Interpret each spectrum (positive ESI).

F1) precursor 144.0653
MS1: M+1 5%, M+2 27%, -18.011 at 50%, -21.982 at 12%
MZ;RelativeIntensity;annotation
70.0657;12.4;C4H8N+ (C2H2O3 lost)
71.0497;8.0;C4H7O+ (C2H3NO2 lost)
79.0184;15.1;C5H3O+ (CH7NO2 lost)
84.0448;4.3;C4H6NO+ (C2H4O2 lost)
85.0288;7.1;C4H5O2+ (C2H5NO lost)
88.0235;20.6;
97.0287;4.6;C5H5O2+ (CH5NO lost)
98.0603;100.0;C5H8NO+ (CH2O2 lost)
98.0967;14.7;
99.0443;40.9;C5H7O2+ (CH3NO lost)
102.0552;10.4;C4H8NO2+ (C2H2O lost)
102.0916;19.9;
120.0237;6.0;
121.9662;30.6;
125.0233;8.5;
126.0549;5.5;C6H8NO2+ (H2O lost)
127.0389;8.6;C6H7O3+ (NH3 lost)
144.0653;34.2;C6H10NO3+ precursor
Annotation: The ion is C6H10NO3+. Estimated probability 0.98. Retention 11.6 min. CE 30.

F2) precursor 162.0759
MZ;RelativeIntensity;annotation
56.0502;11.1;C3H6N+
74.0607;44.0;C3H8NO+ (C3H4O3 lost)
84.0448;30.5;C4H6NO+ (C2H6O3 lost)
88.0219;22.9;
88.0396;12.1;C3H6NO2+ (C3H6O2 lost)
89.0604;9.7;C4H9O2+ (C2H3NO2 lost)
91.0549;10.2;
98.0603;22.7;C5H8NO+ (CH2O2 + H2O lost)
102.0553;30.9;C4H8NO2+ (C2H4O2 lost)
105.0700;9.2;
116.0529;13.3;
116.0708;100.0;C5H10NO2+ (CH2O2 lost)
117.0550;9.7;C5H9O3+ (CH3NO lost)
118.0652;56.6;
119.0856;12.7;
120.0659;46.5;C4H10NO3+ (C2H2O lost)
120.0811;47.8;
121.0649;27.0;
122.0595;29.8;
134.0600;51.2;
134.0810;64.0;C5H12NO3+ (CO lost)
135.0444;13.3;
138.0340;25.0;
139.9819;9.6;
144.0444;12.9;
144.0653;33.7;C6H10NO3+ (H2O lost)
144.0809;10.4;
162.0765;59.3;C6H12NO4+ precursor
Annotation: C6H12NO4+; most likely C6H11NO4 as [M+H]+. No structure assigned. Class: Carboxylic acids and derivatives. Estimated probability 0.93. Retention 11.3 min. CE 30.

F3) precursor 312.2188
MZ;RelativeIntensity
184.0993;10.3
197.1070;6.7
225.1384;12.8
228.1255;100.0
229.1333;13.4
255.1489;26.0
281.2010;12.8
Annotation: No confident match or formula. Retention 11.5 min. CE 30.

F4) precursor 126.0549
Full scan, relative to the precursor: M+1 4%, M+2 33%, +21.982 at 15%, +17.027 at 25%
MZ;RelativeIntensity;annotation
53.0394;4.6;C4H5+ (C2H3NO2 lost)
55.0186;7.6;C3H3O+ (C3H5NO lost)
55.0550;4.2;C4H7+ (C2HNO2 lost)
56.0502;6.9;C3H6N+ (C3H2O2 lost)
70.0657;10.0;C4H8N+ (C2O2 lost)
71.0498;10.0;C4H7O+ (C2HNO lost)
80.0500;30.0;C5H6N+ (CH2O2 lost)
81.0340;7.8;C5H5O+ (CH3NO lost)
81.0453;7.7;
81.0704;3.8;
82.0656;17.7;C5H8N+ (CO2 lost)
83.0495;3.1;C5H7O+ (HNCO lost)
84.0448;44.6;C4H6NO+ (C2H2O lost)
84.0812;6.3;
84.9601;3.3;
85.0288;5.6;C4H5O2+ (C2H3N lost)
86.0605;14.9;
86.0968;3.5;
97.0286;5.1;C5H5O2+ (CH3N lost)
98.0603;23.4;C5H8NO+ (CO lost)
99.0443;5.1;C5H7O2+ (HCN lost)
107.0605;5.8;
108.0446;68.9;C6H6NO+ (H2O lost)
109.0287;8.1;C6H5O2+ (NH3 lost)
109.0399;6.9;
109.1015;2.9;
110.0238;20.3;C5H4NO2+ (CH4 lost)
126.0551;100.0;C6H8NO2+ precursor
Annotation: The ion is C6H8NO2+. Estimated probability 1.00. Retention 11.4 min. CE 30.

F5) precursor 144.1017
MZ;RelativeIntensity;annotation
70.0657;11.7;C4H8N+ (C3H6O2 lost)
71.0497;8.1;C4H7O+ (C3H7NO lost)
79.0183;17.1;C5H3O+ (C2H11NO lost)
84.0448;4.2;C4H6NO+ (C3H8O lost)
85.0289;6.0;C4H5O2+ (C3H9N lost)
88.0236;22.2;
98.0604;100.0;C5H8NO+ (C2H6O lost)
98.0967;15.5;C6H12N+ (CH2O2 lost)
99.0444;47.1;C5H7O2+ (C2H7N lost)
102.0552;8.7;C4H8NO2+ (C3H6 lost)
102.0916;17.2;C5H12NO+ (C2H2O lost)
121.9662;27.2;
125.0235;4.3;
126.0550;5.9;
127.0390;9.9;
144.1018;29.9;C7H14NO2+ precursor
Annotation: The ion is C7H14NO2+. Estimated probability 0.98. Retention 11.4 min. CE 30.

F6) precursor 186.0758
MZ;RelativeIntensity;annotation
70.0658;19.5;C4H8N+
83.0861;20.2;C6H11+
84.0448;26.7;C4H6NO+
85.0289;21.9;C4H5O2+
88.0220;59.4;
98.0604;54.3;C5H8NO+ (C3H4O3 lost)
99.0444;16.0;C5H7O2+ (C3H5NO2 lost)
112.0760;14.5;C6H10NO+ (C2H2O3 lost)
114.0552;24.6;C5H8NO2+ (C3H4O2 lost)
116.9522;18.0;
117.9798;16.1;
119.9750;29.0;
126.0550;63.9;C6H8NO2+ (C2H4O2 lost)
126.0915;13.2;
128.0708;12.6;C6H10NO2+ (C2H2O2 lost)
134.9622;20.6;
135.9702;11.8;
140.0705;75.7;C7H10NO2+ (CH2O2 lost)
140.1435;17.0;
144.0654;100.0;C6H10NO3+ (C2H2O lost)
144.1379;13.8;
145.0497;13.2;C6H9O4+ (C2H3N lost)
149.0710;26.1;
158.0813;24.2;C7H12NO3+ (CO lost)
159.1127;12.6;
167.0814;25.8;
181.9508;17.6;
186.0759;46.7;C8H12NO4+ precursor
Annotation: The ion is C8H12NO4+. Estimated probability 1.00. Retention 11.4 min. CE 30.

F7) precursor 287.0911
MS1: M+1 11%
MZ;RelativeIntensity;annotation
131.0490;11.7;C9H7O+
183.0286;100.0;C8H7O5+
287.0906;54.0;C16H15O5+ precursor
Annotation: C16H15O5+; most likely C16H14O5 as [M+H]+. No structure assigned. Estimated probability 0.98. Retention 11.4 min. CE 30.

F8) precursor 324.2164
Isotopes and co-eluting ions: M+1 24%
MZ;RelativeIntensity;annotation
57.0708;27.8;C4H9+
58.9983;14.9;
149.0236;100.0;C8H5O3+
268.7730;18.0;
284.2955;75.6;
Annotation: The ion is C18H30NO4+. Class: Benzene and substituted derivatives. Estimated probability 0.92. Retention 11.6 min. CE 30.
Structure candidates for C18H26O4 [M+NH4]+, most likely first: Monoisodecyl phthalate, CC(C)CCCCCCCOC(=O)c1ccccc1C(=O)O 6% | Ethyl decyl phthalate, CCCCCCCCOC(=O)c1ccccc1C(=O)OCC 4% | 2-{[(6-ethyloctyl)oxy]carbonyl}benzoic acid, CCC(CC)CCCCCOC(=O)c1ccccc1C(=O)O 3% | 4-decoxycarbonylbenzoic acid, CCCCCCCCCCOC(=O)c1ccc(C(=O)O)cc1 (in silico) 3% | other 84%

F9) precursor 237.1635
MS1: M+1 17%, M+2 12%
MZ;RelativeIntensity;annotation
91.0549;6.4;C7H7+
95.0861;5.3;C7H11+
107.0859;5.4;C8H11+
109.1018;5.8;C8H13+
131.0855;100.0;C10H11+
132.0893;5.1;
167.9940;4.1;
172.9771;12.8;
190.9877;11.4;
222.1403;6.3;
237.1665;19.4;C18H21+ precursor
Annotation: The ion is C18H21+. Estimated probability 0.99. Retention 11.3 min. CE 30.
Structure candidates, most likely first: 1,1-bis(3,5-dimethylphenyl)ethanol, Cc1cc(C)cc(C(C)(O)c2cc(C)cc(C)c2)c1 as [M+H-H2O]+ 8% | 4-[1-(3,4-dimethylphenyl)ethenyl]-1,2-dimethylbenzene, C=C(c1ccc(C)c(C)c1)c1ccc(C)c(C)c1 as [M+H]+ 5% | 1-[1-(3,5-dimethylphenyl)ethenyl]-3,5-dimethylbenzene, C=C(c1cc(C)cc(C)c1)c1cc(C)cc(C)c1 as [M+H]+ 4% | 1,1-bis(2,5-dimethylphenyl)ethanol, Cc1ccc(C)c(C(C)(O)c2cc(C)ccc2C)c1 as [M+H-H2O]+ 3% | other 80%

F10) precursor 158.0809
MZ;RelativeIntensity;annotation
55.9351;8.0;
70.0657;41.9;C4H8N+ (C3H4O3 lost)
72.0813;39.7;C4H10N+ (C3H2O3 lost)
76.9335;8.1;
84.0447;7.8;C4H6NO+ (C3H6O2 lost)
84.0814;6.2;C5H10N+ (C2H2O3 lost)
86.0967;8.3;C5H12N+ (C2O3 lost)
95.0857;11.4;
97.0081;7.4;
98.0603;9.9;C5H8NO+ (C2H4O2 lost)
112.0759;100.0;C6H10NO+ (CH2O2 lost)
112.1122;29.3;
115.9642;19.3;
116.0707;35.8;C5H10NO2+ (C2H2O lost)
117.0696;10.1;
117.9596;32.3;
118.0864;10.2;
125.0026;30.6;
128.9507;9.0;
130.0653;6.1;
131.0858;10.8;
133.9745;19.4;
135.9699;32.4;
140.0706;18.3;C7H10NO2+ (H2O lost)
141.0182;17.2;
146.9611;12.1;
153.9559;10.1;
158.0812;73.0;C7H12NO3+ precursor
Annotation: The ion is C7H12NO3+. Estimated probability 0.99. Retention 11.4 min. CE 30.
Structure candidates for C7H11NO3 [M+H]+, most likely first: N-acetylproline, CC(=O)N1CCCC1C(=O)O 9% | 2-[[(E)-pent-2-enoyl]amino]acetic acid, CCC=CC(=O)NCC(=O)O (in silico) 4% | other 87%

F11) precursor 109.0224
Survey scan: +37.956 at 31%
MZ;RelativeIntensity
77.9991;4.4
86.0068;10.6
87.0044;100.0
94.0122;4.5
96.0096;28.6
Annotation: Unknown. Retention 11.4 min. CE 30.

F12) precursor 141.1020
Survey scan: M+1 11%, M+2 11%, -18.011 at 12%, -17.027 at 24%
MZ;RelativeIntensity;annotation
100.0759;100.0;C5H10NO+ (C2H3N lost)
Annotation: The ion is C7H13N2O+. Estimated probability 1.00. Retention 11.5 min. CE 30.

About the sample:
Organism or sample type: Mus musculus
MS platform: Thermo Q Exactive Orbitrap
Material: kidney
Time: day 21 after surgery
Treatment: unilateral ischemia-reperfusion (UIR)
Strain: C57BL/6
Method: positive mode
Run details: chromatography: Reversed phase; ACQUITY UPLC® HSS T3 column
Project: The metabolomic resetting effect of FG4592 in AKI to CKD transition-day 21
